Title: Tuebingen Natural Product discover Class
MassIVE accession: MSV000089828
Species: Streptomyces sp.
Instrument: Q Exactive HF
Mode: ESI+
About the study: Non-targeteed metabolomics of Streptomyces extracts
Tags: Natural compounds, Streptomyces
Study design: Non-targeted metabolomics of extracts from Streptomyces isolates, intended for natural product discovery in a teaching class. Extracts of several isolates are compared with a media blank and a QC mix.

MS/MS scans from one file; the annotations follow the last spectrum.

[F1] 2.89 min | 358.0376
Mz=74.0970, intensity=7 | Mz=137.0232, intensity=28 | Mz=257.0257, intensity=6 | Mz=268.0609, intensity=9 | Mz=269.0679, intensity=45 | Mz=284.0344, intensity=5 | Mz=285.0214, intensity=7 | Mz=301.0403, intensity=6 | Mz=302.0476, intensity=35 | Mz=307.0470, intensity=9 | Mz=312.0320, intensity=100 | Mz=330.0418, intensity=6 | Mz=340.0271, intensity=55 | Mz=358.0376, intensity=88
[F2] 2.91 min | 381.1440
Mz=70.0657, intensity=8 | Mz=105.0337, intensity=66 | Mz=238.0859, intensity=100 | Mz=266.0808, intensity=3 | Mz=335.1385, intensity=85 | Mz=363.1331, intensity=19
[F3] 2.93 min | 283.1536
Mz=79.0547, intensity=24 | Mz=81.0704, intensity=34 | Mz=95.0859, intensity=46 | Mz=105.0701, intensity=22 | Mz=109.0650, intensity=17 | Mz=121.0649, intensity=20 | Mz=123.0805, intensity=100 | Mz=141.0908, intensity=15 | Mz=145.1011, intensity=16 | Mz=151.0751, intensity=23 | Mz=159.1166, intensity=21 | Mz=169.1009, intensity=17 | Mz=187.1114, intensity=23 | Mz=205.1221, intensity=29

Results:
F1 (358.0376): Fragments: 340.0271 C17H10NO5S+, 312.0320 C16H10NO4S+, 302.0476 C15H12NO4S+, 137.0232 C7H5O3+. C17H12NO6S+; most likely C17H11NO6S as [M+H]+. No structure assigned.
F2 (381.1440): Assigned ions: 335.1385 C20H19N2O3+, 238.0859 C15H12NO2+. C21H21N2O5+; most likely C21H20N2O5 as [M+H]+. No structure assigned.
F3 (283.1536): C15H23O5+; most likely C15H22O5 as [M+H]+. No structure assigned.
